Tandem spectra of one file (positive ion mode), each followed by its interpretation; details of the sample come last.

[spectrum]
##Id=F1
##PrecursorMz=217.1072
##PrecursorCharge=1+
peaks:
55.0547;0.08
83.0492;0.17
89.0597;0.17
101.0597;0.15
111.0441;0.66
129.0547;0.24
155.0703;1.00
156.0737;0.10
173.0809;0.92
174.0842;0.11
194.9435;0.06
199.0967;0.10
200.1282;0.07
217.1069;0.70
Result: Composition C10H17O5+; not identified further. Confidence 0.99. Elutes at 2.2 min.
Peak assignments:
m/z 55.0547 C4H7+
m/z 83.0492 C5H7O+
m/z 89.0597 C4H9O2+
m/z 101.0597 C5H9O2+
m/z 111.0441 C6H7O2+
m/z 129.0547 C6H9O3+
m/z 155.0703 C8H11O3+
m/z 173.0809 C8H13O4+
m/z 199.0967 C10H15O4+
m/z 217.1069 C10H17O5+ precursor

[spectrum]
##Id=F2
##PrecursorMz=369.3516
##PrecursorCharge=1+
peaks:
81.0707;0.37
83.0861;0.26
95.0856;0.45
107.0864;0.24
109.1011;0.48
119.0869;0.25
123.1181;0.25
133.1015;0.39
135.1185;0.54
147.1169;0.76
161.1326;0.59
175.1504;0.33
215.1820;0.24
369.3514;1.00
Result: Composition C27H45+; not identified further. Confidence 1.00. Elutes at 2.4 min.
Peak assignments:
m/z 81.0707 C6H9+
m/z 83.0861 C6H11+
m/z 95.0856 C7H11+
m/z 107.0864 C8H11+
m/z 109.1011 C8H13+
m/z 133.1015 C10H13+
m/z 147.1169 C11H15+
m/z 161.1326 C12H17+
m/z 369.3514 C27H45+ precursor
Possible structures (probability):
Cholestan-3-One, CC(C)CCCC(C)C1CCC2C3CCC4CC(=O)CCC4(C)C3CCC12C as [M+H-H2O]+ (0.18)
5-beta-cholestan-3-beta,6-beta-diol, CC(C)CCCC(C)C1CCC2C3CC(O)C4CC(O)CCC4(C)C3CCC12C as [M+H-2H2O]+ (0.07)
5beta-cholestane-3alpha,7alpha-diol, CC(C)CCCC(C)C1CCC2C3C(O)CC4CC(O)CCC4(C)C3CCC12C as [M+H-2H2O]+ (0.06)
5alpha-Hydroxycholesterol, CC(C)CCCC(C)C1CCC2C3CCC4(O)CC(O)CCC4(C)C3CCC12C as [M+H-2H2O]+ (0.06)
CC(C)CCCC(C)C1CCC2C3CCC4CC(O)CC(O)C4(C)C3CCC12C as [M+H-2H2O]+ (0.05)
other (0.58)

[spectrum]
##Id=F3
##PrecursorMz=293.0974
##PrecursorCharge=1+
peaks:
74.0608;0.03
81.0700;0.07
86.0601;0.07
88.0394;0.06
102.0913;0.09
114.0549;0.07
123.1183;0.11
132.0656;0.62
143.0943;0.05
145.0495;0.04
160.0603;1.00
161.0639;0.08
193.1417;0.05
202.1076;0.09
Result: Putatively EDTA (C10H16N2O8, [M+H]+): O=C(O)CN(CCN(CC(=O)O)CC(=O)O)CC(=O)O Stereochemistry is not determined. Elutes at 2.4 min.
Peak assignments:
m/z 74.0608 C3H8NO+
m/z 86.0601 C4H8NO+
m/z 88.0394 C3H6NO2+
m/z 114.0549 C5H8NO2+
m/z 132.0656 C5H10NO3+
m/z 160.0603 C6H10NO4+ (*CCN(CC(=O)O)CC(=O)O)

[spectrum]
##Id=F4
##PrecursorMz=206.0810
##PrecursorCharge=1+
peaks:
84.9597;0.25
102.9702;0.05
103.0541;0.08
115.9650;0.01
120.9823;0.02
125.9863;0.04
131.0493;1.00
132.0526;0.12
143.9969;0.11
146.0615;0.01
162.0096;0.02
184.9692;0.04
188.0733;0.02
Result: Composition C11H12NO3+; not identified further. Confidence 0.97. Elutes at 2.5 min.
Peak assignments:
m/z 103.0541 C8H7+
m/z 131.0493 C9H7O+

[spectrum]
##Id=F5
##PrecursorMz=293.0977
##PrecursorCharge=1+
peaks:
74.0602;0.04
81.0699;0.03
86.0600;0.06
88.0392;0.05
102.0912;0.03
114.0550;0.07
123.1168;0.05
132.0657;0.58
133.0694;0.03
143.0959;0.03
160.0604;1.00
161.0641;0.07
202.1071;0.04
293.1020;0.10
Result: Putatively EDTA (C10H16N2O8, [M+H]+): O=C(O)CN(CCN(CC(=O)O)CC(=O)O)CC(=O)O. Elutes at 2.5 min.
Peak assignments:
m/z 74.0602 C3H8NO+
m/z 86.0600 C4H8NO+
m/z 88.0392 C3H6NO2+
m/z 114.0550 C5H8NO2+
m/z 132.0657 C5H10NO3+
m/z 160.0604 C6H10NO4+ (*CCN(CC(=O)O)CC(=O)O)

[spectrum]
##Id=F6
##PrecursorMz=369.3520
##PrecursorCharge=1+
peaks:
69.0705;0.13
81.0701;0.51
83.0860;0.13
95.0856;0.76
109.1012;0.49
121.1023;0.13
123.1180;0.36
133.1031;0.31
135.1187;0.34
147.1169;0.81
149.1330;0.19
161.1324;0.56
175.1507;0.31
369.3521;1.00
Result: The ion is best explained as C27H45+. Elutes at 2.6 min.
Peak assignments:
m/z 69.0705 C5H9+
m/z 81.0701 C6H9+
m/z 83.0860 C6H11+
m/z 95.0856 C7H11+
m/z 109.1012 C8H13+
m/z 147.1169 C11H15+
m/z 149.1330 C11H17+
m/z 161.1324 C12H17+
m/z 369.3521 C27H45+ precursor

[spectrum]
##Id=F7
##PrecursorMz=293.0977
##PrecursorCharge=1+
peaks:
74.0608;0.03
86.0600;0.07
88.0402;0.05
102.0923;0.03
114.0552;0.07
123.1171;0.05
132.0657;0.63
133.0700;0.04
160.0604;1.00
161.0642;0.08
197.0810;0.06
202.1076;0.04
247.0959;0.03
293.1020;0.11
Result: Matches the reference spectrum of EDTA. Formula C10H16N2O8, ion [M+H]+, structure O=C(O)CN(CCN(CC(=O)O)CC(=O)O)CC(=O)O. Stereochemistry is not determined. Elutes at 2.7 min.
Peak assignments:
m/z 74.0608 C3H8NO+
m/z 86.0600 C4H8NO+
m/z 88.0402 C3H6NO2+
m/z 114.0552 C5H8NO2+
m/z 132.0657 C5H10NO3+
m/z 160.0604 C6H10NO4+ (*CCN(CC(=O)O)CC(=O)O)

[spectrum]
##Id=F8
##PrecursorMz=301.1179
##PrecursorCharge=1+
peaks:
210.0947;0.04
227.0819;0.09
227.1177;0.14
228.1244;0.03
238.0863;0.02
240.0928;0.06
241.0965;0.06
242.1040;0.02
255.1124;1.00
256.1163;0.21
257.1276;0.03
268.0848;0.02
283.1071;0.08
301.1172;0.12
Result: Composition C16H17N2O4+; not identified further. Confidence 1.00. Elutes at 2.9 min.
Peak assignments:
m/z 227.0819 C13H11N2O2+
m/z 227.1177 C14H15N2O+
m/z 241.0965 C14H13N2O2+
m/z 255.1124 C15H15N2O2+
m/z 283.1071 C16H15N2O3+
m/z 301.1172 C16H17N2O4+ precursor

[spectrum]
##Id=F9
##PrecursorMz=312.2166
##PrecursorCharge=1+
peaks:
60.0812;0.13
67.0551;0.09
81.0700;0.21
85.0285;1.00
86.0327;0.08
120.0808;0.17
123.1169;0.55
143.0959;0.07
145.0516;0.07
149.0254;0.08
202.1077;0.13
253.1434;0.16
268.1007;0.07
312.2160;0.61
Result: Fragments are those of a acylcarnitine. Mass fits CAR 10:2, C17H29NO4, as [M+H]+. Elutes at 2.9 min.
Peak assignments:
m/z 60.0812 C3H10N+
m/z 67.0551 C5H7+
m/z 81.0700 C6H9+
m/z 85.0285 C4H5O2+
m/z 120.0808 C8H10N+
m/z 123.1169 C9H15+
m/z 202.1077 C9H16NO4+
m/z 253.1434 C14H21O4+
m/z 312.2160 C17H30NO4+ precursor

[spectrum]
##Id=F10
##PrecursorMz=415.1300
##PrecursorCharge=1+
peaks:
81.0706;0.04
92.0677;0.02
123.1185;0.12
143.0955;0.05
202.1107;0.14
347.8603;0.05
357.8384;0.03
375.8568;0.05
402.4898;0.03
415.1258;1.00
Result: No annotation. Elutes at 2.9 min.

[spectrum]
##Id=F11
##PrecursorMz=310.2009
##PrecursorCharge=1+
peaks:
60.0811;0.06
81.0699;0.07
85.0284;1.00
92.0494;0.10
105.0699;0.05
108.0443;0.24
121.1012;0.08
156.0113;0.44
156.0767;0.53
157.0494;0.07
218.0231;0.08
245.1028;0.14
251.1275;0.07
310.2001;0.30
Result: [M+H]+ of CAR 10:3, C17H27NO4 (rule-based lipid annotation). The chain is known only by its carbons and double bonds. Elutes at 2.9 min.
Peak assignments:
m/z 60.0811 C3H10N+
m/z 81.0699 C6H9+
m/z 85.0284 C4H5O2+
m/z 92.0494 C6H6N+
m/z 105.0699 C8H9+
m/z 108.0443 C6H6NO+
m/z 121.1012 C9H13+
m/z 157.0494 C7H9O4+
m/z 251.1275 C14H19O4+
m/z 310.2001 C17H28NO4+ precursor

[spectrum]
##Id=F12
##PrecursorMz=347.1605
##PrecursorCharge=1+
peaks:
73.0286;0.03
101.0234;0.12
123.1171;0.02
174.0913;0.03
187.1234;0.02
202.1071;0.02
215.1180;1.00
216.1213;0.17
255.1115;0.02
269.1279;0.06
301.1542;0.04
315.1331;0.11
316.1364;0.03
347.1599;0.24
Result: C18H23N2O5+; most likely C18H22N2O5 as [M+H]+. No structure assigned. Confidence 0.91. Elutes at 3.1 min.
Peak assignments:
m/z 101.0234 C4H5O3+
m/z 215.1180 C13H15N2O+
m/z 269.1279 C16H17N2O2+
m/z 315.1331 C17H19N2O4+
m/z 347.1599 C18H23N2O5+ precursor

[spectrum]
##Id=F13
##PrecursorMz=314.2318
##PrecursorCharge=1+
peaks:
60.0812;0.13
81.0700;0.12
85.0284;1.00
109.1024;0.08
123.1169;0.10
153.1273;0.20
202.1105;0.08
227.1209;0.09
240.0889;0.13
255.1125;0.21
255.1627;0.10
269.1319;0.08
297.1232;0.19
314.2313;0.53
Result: Composition C17H32NO4+; not identified further. Confidence 0.99. Elutes at 3.3 min.
Peak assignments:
m/z 60.0812 C3H10N+
m/z 81.0700 C6H9+
m/z 85.0284 C4H5O2+
m/z 123.1169 C9H15+
m/z 153.1273 C10H17O+
m/z 314.2313 C17H32NO4+ precursor

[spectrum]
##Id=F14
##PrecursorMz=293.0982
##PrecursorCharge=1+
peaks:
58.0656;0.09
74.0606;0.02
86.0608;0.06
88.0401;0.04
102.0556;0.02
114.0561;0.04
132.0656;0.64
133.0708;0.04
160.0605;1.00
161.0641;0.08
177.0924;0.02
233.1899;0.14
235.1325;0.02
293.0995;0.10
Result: C10H16N2O8, seen as [M+H]+. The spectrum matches EDTA, O=C(O)CN(CCN(CC(=O)O)CC(=O)O)CC(=O)O (MSI level 2). Elutes at 3.4 min.
Peak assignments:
m/z 74.0606 C3H8NO+
m/z 86.0608 C4H8NO+
m/z 88.0401 C3H6NO2+
m/z 102.0556 C4H8NO2+
m/z 132.0656 C5H10NO3+
m/z 160.0605 C6H10NO4+ (*CCN(CC(=O)O)CC(=O)O)
m/z 293.0995 C10H17N2O8+ precursor

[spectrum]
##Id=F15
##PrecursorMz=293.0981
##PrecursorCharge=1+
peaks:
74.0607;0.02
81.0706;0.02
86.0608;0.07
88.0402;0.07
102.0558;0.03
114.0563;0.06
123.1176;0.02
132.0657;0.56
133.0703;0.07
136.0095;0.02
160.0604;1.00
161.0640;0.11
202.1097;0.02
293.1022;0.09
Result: C10H16N2O8, seen as [M+H]+. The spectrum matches EDTA, O=C(O)CN(CCN(CC(=O)O)CC(=O)O)CC(=O)O (MSI level 2). A positional isomer or stereoisomer could give the same spectrum. Elutes at 3.6 min.
Peak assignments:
m/z 86.0608 C4H8NO+
m/z 88.0402 C3H6NO2+
m/z 102.0558 C4H8NO2+
m/z 132.0657 C5H10NO3+
m/z 160.0604 C6H10NO4+ (*CCN(CC(=O)O)CC(=O)O)

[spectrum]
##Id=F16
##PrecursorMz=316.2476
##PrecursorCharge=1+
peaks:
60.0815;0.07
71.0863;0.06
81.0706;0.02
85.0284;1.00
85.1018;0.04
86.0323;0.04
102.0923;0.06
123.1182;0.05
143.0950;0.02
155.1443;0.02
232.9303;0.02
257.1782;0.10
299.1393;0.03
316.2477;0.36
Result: C17H33NO4, seen as [M+H]+: CAR 10:0. Elutes at 3.7 min.
Peak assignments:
m/z 60.0815 C3H10N+
m/z 71.0863 C5H11+
m/z 81.0706 C6H9+
m/z 85.0284 C4H5O2+
m/z 85.1018 C6H13+
m/z 316.2477 C17H34NO4+ precursor

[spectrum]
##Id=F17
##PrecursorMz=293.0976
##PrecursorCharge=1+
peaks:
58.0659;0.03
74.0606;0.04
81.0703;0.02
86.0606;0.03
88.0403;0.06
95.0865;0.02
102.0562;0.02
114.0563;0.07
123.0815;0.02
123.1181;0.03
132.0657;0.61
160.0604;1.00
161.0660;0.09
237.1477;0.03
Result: [M+H]+ of EDTA (C10H16N2O8); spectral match. C(=O)(O)CN(CCN(CC(=O)O)CC(=O)O)CC(=O)O Regioisomers cannot be ruled out by MS2. Elutes at 3.8 min.
Peak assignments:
m/z 74.0606 C3H8NO+
m/z 86.0606 C4H8NO+
m/z 132.0657 C5H10NO3+
m/z 160.0604 C6H10NO4+ (*CCN(CC(=O)O)CC(=O)O)

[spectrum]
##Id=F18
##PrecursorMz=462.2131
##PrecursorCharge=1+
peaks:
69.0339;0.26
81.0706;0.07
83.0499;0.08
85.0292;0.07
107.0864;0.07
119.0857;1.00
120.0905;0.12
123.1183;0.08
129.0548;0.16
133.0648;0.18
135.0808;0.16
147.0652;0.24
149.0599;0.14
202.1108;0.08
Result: C24H32NO8+; most likely C24H28O8 as [M+NH4]+. No structure assigned. Confidence 0.95. Elutes at 3.8 min.
Peak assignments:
m/z 69.0339 C4H5O+
m/z 81.0706 C6H9+
m/z 83.0499 C5H7O+
m/z 85.0292 C4H5O2+
m/z 107.0864 C8H11+
m/z 119.0857 C9H11+
m/z 129.0548 C6H9O3+
m/z 133.0648 C9H9O+
m/z 135.0808 C9H11O+
m/z 147.0652 C6H11O4+
m/z 149.0599 C9H9O2+

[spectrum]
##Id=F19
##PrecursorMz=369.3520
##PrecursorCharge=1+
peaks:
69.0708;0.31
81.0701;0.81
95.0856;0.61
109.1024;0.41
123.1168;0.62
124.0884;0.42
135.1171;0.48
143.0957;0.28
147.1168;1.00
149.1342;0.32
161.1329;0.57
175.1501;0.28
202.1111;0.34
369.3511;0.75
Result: Composition C27H45+; not identified further. Class: Steroids and steroid derivatives. Confidence 1.00. Elutes at 3.9 min.
Peak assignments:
m/z 69.0708 C5H9+
m/z 81.0701 C6H9+
m/z 95.0856 C7H11+
m/z 123.1168 C9H15+
m/z 135.1171 C10H15+
m/z 147.1168 C11H15+
m/z 161.1329 C12H17+
m/z 369.3511 C27H45+ precursor

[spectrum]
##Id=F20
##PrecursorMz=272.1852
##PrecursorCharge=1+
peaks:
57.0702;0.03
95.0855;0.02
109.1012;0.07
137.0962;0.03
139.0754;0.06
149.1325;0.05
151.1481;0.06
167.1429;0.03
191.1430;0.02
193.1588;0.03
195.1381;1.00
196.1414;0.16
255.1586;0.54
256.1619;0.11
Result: C14H26NO4+; most likely C14H22O4 as [M+NH4]+. No structure assigned. Confidence 0.99. Elutes at 4.1 min.
Peak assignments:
m/z 109.1012 C8H13+
m/z 139.0754 C8H11O2+
m/z 149.1325 C11H17+
m/z 151.1481 C11H19+
m/z 195.1381 C12H19O2+
m/z 255.1586 C14H23O4+
Possible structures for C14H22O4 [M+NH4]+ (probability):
CCC1(C(C)C)OC(=O)C(=C(C)OC(C)=O)C1C (0.17)
CC(C)(C)CC(C)(C)C1=CC(=O)OC1CC(=O)O (0.06)
CCC1(CC)OC(=O)C(=C(C)OC(C)=O)C1(C)C (0.05)
other (0.72)

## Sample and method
Organism: Homo sapiens
Acquired on: Q Exactive
Preparation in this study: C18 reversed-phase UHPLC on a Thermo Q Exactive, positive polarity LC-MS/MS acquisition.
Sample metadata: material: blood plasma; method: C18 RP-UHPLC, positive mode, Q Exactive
Data set: ONR HumanStudy
